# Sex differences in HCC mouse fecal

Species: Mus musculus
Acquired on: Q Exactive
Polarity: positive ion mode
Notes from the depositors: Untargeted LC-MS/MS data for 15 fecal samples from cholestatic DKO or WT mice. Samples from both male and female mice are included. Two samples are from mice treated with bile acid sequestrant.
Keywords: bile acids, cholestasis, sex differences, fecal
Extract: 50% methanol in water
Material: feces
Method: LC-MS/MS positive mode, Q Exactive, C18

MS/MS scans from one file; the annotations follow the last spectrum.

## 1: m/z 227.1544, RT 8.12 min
90.977: 35, 158.964: 4, 184.100: 100 C12H12N2+•, 185.108: 6 C12H13N2+ (C3H6 lost), 186.077: 5, 212.127: 7,
227.153: 16 C15H19N2+ precursor
## 2: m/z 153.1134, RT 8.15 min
85.076: 9 C4H9N2+ (C3H4N2 lost), 95.061: 26 C5H7N2+ (C2H6N2 lost), 109.076: 7 C6H9N2+ (CH4N2 lost), 110.072: 24 C5H8N3+ (C2H5N lost), 111.079: 33, 111.092: 24 C6H11N2+ (CH2N2 lost),
112.087: 100 C5H10N3+ (C2H3N lost), 136.087: 41 C7H10N3+ (NH3 lost), 153.114: 63 C7H13N4+ precursor
## 3: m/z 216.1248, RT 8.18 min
93.045: 10 C5H5N2+, 97.076: 20 C5H9N2+, 107.061: 20 C6H7N2+, 134.072: 64 C7H8N3+ (C4H6N2 lost), 148.087: 14 C8H10N3+ (C3H4N2 lost), 163.099: 9 C8H11N4+ (C3H3N lost),
175.098: 71 C9H11N4+ (C2H3N lost), 176.106: 20 C9H12N4+•, 189.112: 11, 216.125: 100 C11H14N5+ precursor
## 4: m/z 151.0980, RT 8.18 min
81.045: 8 C4H5N2+ (C3H6N2 lost), 83.061: 9 C4H7N2+ (C3H4N2 lost), 84.056: 4 C3H6N3+ (C4H5N lost), 93.045: 5 C5H5N2+ (C2H6N2 lost), 109.076: 9 C6H9N2+ (CH2N2 lost), 110.072: 52 C5H8N3+ (C2H3N lost),
111.079: 64, 124.087: 18 C6H10N3+ (HCN lost), 134.071: 20 C7H8N3+ (NH3 lost), 151.098: 100 C7H11N4+ precursor
## 5: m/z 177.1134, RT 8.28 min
95.061: 26 C5H7N2+ (C4H6N2 lost), 97.076: 12 C5H9N2+ (C4H4N2 lost), 109.077: 11 C6H9N2+ (C3H4N2 lost), 122.072: 24 C6H8N3+ (C3H5N lost), 134.071: 12 C7H8N3+ (C2H5N lost), 135.077: 15,
136.088: 57 C7H10N3+ (C2H3N lost), 137.095: 8 C7H11N3+•, 150.103: 11 C8H12N3+ (HCN lost), 177.113: 100 C9H13N4+ precursor
## 6: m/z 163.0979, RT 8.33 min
81.045: 30 C4H5N2+ (C4H6N2 lost), 82.053: 31, 95.060: 11 C5H7N2+ (C3H4N2 lost), 97.076: 18 C5H9N2+ (C3H2N2 lost), 121.076: 5 C7H9N2+ (CH2N2 lost), 122.071: 98 C6H8N3+ (C2H3N lost),
123.079: 35 C6H9N3+•, 136.087: 47 C7H10N3+ (HCN lost), 140.082: 9, 163.098: 100 C8H11N4+ precursor
## 7: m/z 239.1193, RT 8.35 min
94.065: 3 C6H8N+, 118.065: 7 C8H8N+, 146.060: 28 C9H8NO+ (C6H7N lost), 147.068: 26 C9H9NO+•, 158.061: 4 C10H8NO+ (C5H7N lost), 160.076: 7 C10H10NO+ (C5H5N lost),
198.093: 9, 211.123: 7 C14H15N2+ (CO lost), 224.095: 7 C14H12N2O+•, 239.119: 100 C15H15N2O+ precursor
## 8: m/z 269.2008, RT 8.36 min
184.100: 100 C12H12N2+•, 185.108: 38 C12H13N2+ (C6H12 lost), 211.123: 7 C14H15N2+ (C4H10 lost), 212.127: 14, 226.147: 21 C15H18N2+•, 269.200: 27 C18H25N2+ precursor
## 9: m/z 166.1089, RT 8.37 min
124.087: 60 C6H10N3+ (CH2N2 lost), 125.082: 100 C5H9N4+ (C2H3N lost), 149.082: 19 C7H9N4+ (NH3 lost), 166.108: 33 C7H12N5+ precursor
## 10: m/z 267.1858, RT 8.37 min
166.065: 23 C12H8N+, 167.073: 3, 182.084: 3, 183.092: 55 C12H11N2+ (C6H12 lost), 184.100: 3, 185.107: 4 C12H13N2+ (C6H10 lost),
267.186: 100 C18H23N2+ precursor
## 11: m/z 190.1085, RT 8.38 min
107.061: 7 C6H7N2+ (C3H5N3 lost), 108.056: 15 C5H6N3+ (C4H6N2 lost), 132.056: 6 C7H6N3+ (C2H6N2 lost), 148.087: 7 C8H10N3+ (CH2N2 lost), 149.024: 13, 149.071: 8,
149.082: 18 C7H9N4+ (C2H3N lost), 150.090: 11 C7H10N4+•, 173.083: 20 C9H9N4+ (NH3 lost), 190.109: 100 C9H12N5+ precursor

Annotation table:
1 (227.1544): N-Isopropyl-N-phenyl-p-phenylenediamine, CC(C)Nc1ccc(Nc2ccccc2)cc1; C15H18N2, [M+H]+. No standard was run. Class: Organonitrogen compounds. (p = 0.99).
Structure candidates for C15H18N2 [M+H]+, most likely first: N-Isopropyl-N-phenyl-p-phenylenediamine, CC(C)Nc1ccc(Nc2ccccc2)cc1: 0.99; other: 0.01
2 (153.1134): Ion formula C7H13N4+; adduct and structure open.
3 (216.1248): Ion formula C11H14N5+; adduct and structure open.
4 (151.0980): Ion formula C7H11N4+; adduct and structure open.
5 (177.1134): Ion formula C9H13N4+; adduct and structure open.
6 (163.0979): Ion formula C8H11N4+; adduct and structure open.
7 (239.1193): Ion formula C15H15N2O+; adduct and structure open. (p = 1.00)
8 (269.2008): [M+H]+ of C18H24N2: 6PPD, CC(C)CC(C)Nc1ccc(Nc2ccccc2)cc1, or an isomer much like it. Class: Organonitrogen compounds.
Structure candidates for C18H24N2 [M+H]+, most likely first: 6PPD, CC(C)CC(C)Nc1ccc(Nc2ccccc2)cc1: 0.47; other: 0.53
9 (166.1089): Ion formula C7H12N5+; adduct and structure open. (p = 1.00)
10 (267.1858): Ion formula C18H23N2+; adduct and structure open.
Structure candidates for C18H22N2 [M+H]+, most likely first: CC(C)CC(C)N=C1C=CC(=Nc2ccccc2)C=C1: 0.30; CCC(C)C(C)N=C1C=CC(=Nc2ccccc2)C=C1: 0.04; other: 0.66
11 (190.1085): Ion formula probably C9H12N5+.
